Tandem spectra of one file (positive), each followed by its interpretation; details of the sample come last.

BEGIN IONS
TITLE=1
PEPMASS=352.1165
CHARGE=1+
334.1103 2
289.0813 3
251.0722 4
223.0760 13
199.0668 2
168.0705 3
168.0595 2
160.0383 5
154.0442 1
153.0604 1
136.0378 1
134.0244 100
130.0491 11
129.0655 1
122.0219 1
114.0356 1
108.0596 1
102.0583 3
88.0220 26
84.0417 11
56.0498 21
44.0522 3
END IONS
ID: Likely formula C12H21N3O7S ([M+H]+, ion C12H22N3O7S+). Likely class: Carboxylic acids and derivatives. Estimated probability 0.98. It comes off at 8.0 min.
Chance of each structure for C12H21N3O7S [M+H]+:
- NC(CCC(=O)NC(CCSCC(N)C(=O)O)C(=O)O)C(=O)O (in silico), p=9%
- NC(CCSCC(NC(=O)CCC(N)C(=O)O)C(=O)O)C(=O)O (in silico), p=5%
- none of these, p=86%
Peak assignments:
- 56.0498: C3H6N+
- 88.0220: C3H6NS+
- 130.0491: C5H8NO3+
- 134.0244: C7H4NO2+
- 160.0383: C9H6NO2+
- 223.0760: C7H15N2O4S+

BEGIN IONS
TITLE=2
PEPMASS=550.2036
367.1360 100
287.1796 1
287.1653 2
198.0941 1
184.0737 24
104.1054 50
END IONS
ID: Not annotated. It comes off at 8.2 min.

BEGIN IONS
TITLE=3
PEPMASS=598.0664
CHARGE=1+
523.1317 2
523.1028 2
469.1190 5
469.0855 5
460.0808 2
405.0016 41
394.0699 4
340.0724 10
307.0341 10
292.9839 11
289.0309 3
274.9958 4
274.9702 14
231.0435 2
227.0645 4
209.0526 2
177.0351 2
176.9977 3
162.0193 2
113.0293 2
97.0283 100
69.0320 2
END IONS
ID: Likely formula C15H22N2O18P2 ([M+NH4]+, ion C15H26N3O18P2+). Likely class: Pyrimidine nucleotides. Estimated probability 0.95. It comes off at 8.0 min.
Chance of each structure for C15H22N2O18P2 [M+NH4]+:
- Uridine 5'-diphosphoglucuronic acid, O=C(O)C1OC(OP(=O)(O)OP(=O)(O)OCC2OC(n3ccc(=O)[nH]c3=O)C(O)C2O)C(O)C(O)C1O, p=30%
- O=CC(O)C(O)C(O)C(O)C(=O)OP(=O)(OCC1OC(n2ccc(=O)[nH]c2=O)C(O)C1O)OP(=O)(O)O, p=7%
- O=C(O)C1OC(OC2C(COP(=O)(O)OP(=O)(O)O)OC(n3ccc(=O)[nH]c3=O)C2O)C(O)C(O)C1O, p=6%
- O=C(O)C1OC(O)C(OP(=O)(O)OP(=O)(O)OCC2OC(n3ccc(=O)[nH]c3=O)C(O)C2O)C(O)C1O, p=5%
- none of these, p=52%
Peak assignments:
- 97.0283: C5H5O2+

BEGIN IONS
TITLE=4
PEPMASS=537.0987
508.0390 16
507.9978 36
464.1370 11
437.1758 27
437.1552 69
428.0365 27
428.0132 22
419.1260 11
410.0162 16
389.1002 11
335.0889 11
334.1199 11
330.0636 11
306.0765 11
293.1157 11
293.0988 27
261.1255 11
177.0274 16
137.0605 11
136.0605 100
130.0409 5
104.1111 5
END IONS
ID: Not annotated. It comes off at 8.2 min.

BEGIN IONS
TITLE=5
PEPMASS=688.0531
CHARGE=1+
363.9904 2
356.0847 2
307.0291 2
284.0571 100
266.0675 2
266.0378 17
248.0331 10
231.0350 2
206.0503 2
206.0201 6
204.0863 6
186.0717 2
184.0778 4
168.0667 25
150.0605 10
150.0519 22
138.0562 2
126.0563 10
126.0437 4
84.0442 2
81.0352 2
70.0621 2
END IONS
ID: Composition C17H29N3O20P3+; not identified further. Likely class: Pyrimidine nucleotides. Estimated probability 0.92. It comes off at 8.2 min.
Peak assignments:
- 168.0667: C8H10NO3+
- 204.0863: C8H14NO5+

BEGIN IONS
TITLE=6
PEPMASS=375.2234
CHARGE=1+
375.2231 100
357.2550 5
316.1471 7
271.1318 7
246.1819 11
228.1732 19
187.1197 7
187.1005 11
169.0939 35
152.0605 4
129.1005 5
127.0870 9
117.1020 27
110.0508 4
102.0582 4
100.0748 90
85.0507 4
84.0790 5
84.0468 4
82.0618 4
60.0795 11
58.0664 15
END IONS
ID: Composition C16H31N4O6+; not identified further. Likely class: Carboxylic acids and derivatives. Estimated probability 0.93. It comes off at 8.1 min.
Peak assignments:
- 58.0664: C3H8N+
- 60.0795: C3H10N+
- 100.0748: C5H10NO+
- 117.1020: C5H13N2O+
- 127.0870: C6H11N2O+
- 187.1197: C7H15N4O2+
- 246.1819: C11H24N3O3+
- 316.1471: C13H22N3O6+ (loss of C3H9N)
- 375.2231: precursor

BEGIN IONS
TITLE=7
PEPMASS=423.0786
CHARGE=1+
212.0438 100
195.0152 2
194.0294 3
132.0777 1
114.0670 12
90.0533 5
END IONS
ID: Composition C8H21N6O10P2+; not identified further. Likely class: Carboxylic acids and derivatives. Estimated probability 1.00. It comes off at 7.6 min.
Peak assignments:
- 114.0670: C4H8N3O+
- 212.0438: C4H11N3O5P+

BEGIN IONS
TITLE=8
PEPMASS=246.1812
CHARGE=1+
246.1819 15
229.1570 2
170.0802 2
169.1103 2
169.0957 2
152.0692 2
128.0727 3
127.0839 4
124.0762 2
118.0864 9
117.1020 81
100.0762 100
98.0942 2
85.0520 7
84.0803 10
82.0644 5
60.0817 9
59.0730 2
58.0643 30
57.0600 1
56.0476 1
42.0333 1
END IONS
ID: Composition C11H24N3O3+; not identified further. Likely class: Carboxylic acids and derivatives. Estimated probability 1.00. It comes off at 8.0 min.
Chance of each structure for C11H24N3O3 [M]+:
- C[N+](C)(C)CC(=O)NCCCCC(N)C(=O)O, p=22%
- C[N+](C)(C)CC(=O)NC(CCCCN)C(=O)O (in silico), p=12%
- none of these, p=66%
Peak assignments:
- 58.0643: C3H8N+
- 60.0817: C3H10N+
- 82.0644: C5H8N+
- 84.0803: C5H10N+
- 100.0762: C5H10NO+
- 117.1020: C5H13N2O+
- 118.0864: C5H12NO2+
- 246.1819: precursor

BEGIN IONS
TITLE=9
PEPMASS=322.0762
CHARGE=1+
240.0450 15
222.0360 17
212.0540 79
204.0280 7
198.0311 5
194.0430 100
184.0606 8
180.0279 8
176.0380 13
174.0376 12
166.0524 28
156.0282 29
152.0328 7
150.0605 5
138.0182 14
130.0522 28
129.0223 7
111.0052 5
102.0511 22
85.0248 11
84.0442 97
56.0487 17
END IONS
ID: Likely formula C11H15NO10 ([M+H]+, ion C11H16NO10+). Likely class: Carboxylic acids and derivatives. Estimated probability 0.99. It comes off at 8.1 min.
Chance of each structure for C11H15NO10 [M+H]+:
- O=C(O)CCC(NC(=O)CC(O)(CC(=O)O)C(=O)O)C(=O)O, p=30%
- O=C(O)CCC(NC(=O)C(O)(CC(=O)O)CC(=O)O)C(=O)O, p=23%
- NC(CCC(=O)O)C(=O)OC(CC(=O)O)(CC(=O)O)C(=O)O, p=5%
- none of these, p=42%
Peak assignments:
- 56.0487: C3H6N+
- 84.0442: C4H6NO+
- 138.0182: C6H4NO3+
- 152.0328: C7H6NO3+
- 156.0282: C6H6NO4+
- 180.0279: C8H6NO4+
- 184.0606: C8H10NO4+
- 194.0430: C9H8NO4+
- 204.0280: C10H6NO4+
- 212.0540: C9H10NO5+

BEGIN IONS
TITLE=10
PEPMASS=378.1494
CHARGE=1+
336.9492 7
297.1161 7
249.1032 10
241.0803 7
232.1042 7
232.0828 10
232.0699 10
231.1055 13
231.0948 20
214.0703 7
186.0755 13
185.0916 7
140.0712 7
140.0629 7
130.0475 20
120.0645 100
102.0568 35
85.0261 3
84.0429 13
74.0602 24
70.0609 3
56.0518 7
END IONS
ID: Likely formula C14H23N3O9 ([M+H]+, ion C14H24N3O9+). Likely class: Carboxylic acids and derivatives. Estimated probability 0.96. It comes off at 7.9 min.
Chance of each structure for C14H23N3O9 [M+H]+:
- CC(O)C(NC(=O)CCC(NC(=O)CCC(N)C(=O)O)C(=O)O)C(=O)O, p=28%
- none of these, p=72%
Peak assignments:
- 74.0602: C3H8NO+
- 84.0429: C4H6NO+
- 120.0645: C4H10NO3+
- 140.0712: C7H10NO2+
- 185.0916: C8H13N2O3+
- 186.0755: C8H12NO4+
- 214.0703: C9H12NO5+
- 232.0699: C11H10N3O3+
- 232.0828: C9H14NO6+
- 241.0803: C10H13N2O5+
- 297.1161: C11H21O9+ (loss of C3H3N3)

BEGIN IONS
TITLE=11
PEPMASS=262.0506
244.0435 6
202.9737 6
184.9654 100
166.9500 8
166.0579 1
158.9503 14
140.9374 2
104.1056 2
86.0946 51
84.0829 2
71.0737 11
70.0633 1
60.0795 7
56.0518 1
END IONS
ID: Unassigned. It comes off at 8.2 min.

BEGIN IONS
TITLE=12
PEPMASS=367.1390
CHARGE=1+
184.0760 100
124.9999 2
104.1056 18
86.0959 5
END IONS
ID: Composition C10H29N2O8P2+; not identified further. This ion alone may not settle the call. Estimated probability 0.98. It comes off at 8.3 min.
Peak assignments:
- 86.0959: C5H12N+
- 104.1056: C5H14NO+

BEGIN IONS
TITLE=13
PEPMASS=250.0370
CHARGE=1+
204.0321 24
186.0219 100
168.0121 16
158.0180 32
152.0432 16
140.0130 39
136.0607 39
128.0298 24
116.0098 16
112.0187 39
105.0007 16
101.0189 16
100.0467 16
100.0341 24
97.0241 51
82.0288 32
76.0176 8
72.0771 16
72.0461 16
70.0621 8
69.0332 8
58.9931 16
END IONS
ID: Composition C8H12NO6S+; not identified further. Estimated probability 0.93. It comes off at 8.0 min.
Peak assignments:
- 69.0332: C4H5O+
- 82.0288: C4H4NO+
- 105.0007: C3H5O2S+
- 136.0607: C4H10NO4+
- 168.0121: C7H6NO2S+ (loss of CH6O4)
- 186.0219: C7H8NO3S+ (loss of CH2O2 + H2O)
- 204.0321: C7H10NO4S+ (loss of CH2O2)

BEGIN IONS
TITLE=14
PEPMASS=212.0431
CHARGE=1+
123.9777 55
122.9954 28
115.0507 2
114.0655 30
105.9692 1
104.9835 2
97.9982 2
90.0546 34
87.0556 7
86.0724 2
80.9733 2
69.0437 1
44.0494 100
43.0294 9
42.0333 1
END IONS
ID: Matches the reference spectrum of Phosphocreatine. Formula C4H10N3O5P, ion [M+H]+, structure CN(CC(=O)O)C(N)=NP(=O)(O)O. (Carboxylic acids and derivatives). It comes off at 7.6 min.
Peak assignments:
- 44.0494: C2H6N+
- 87.0556: C3H7N2O+
- 90.0546: C3H8NO2+
- 114.0655: C4H8N3O+ (loss of H3PO4)

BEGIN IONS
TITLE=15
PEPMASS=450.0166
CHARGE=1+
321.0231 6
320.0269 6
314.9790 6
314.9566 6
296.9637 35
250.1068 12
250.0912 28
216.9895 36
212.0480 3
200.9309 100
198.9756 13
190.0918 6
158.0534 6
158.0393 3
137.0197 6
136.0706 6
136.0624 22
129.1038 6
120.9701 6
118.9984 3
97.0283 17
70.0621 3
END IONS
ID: Formula C10H15N5O10P2, ion [M+Na]+. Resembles Adenosine 5'-diphosphate (Nc1ncnc2c1ncn2C1OC(COP(=O)(O)OP(=O)(O)O)C(O)C1O) but not peak for peak; possibly an isomer. (Nucleosides, nucleotides, and analogues / Purine nucleotides). It comes off at 7.8 min.
Peak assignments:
- 97.0283: C5H5O2+
- 250.0912: C8H13N5NaO3+

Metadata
Species: Homo sapiens
MS platform: ABI Sciex 6600 TripleTOF
This injection: material: Cultured cells; strain: PLC/PRF/5 (PLC) hepatocellular carcinoma cell line; genotype: wild type; chromatography: HILIC; ACQUITY UPLC BEH Amide (100 x 2.1mm,1.7um)
Project: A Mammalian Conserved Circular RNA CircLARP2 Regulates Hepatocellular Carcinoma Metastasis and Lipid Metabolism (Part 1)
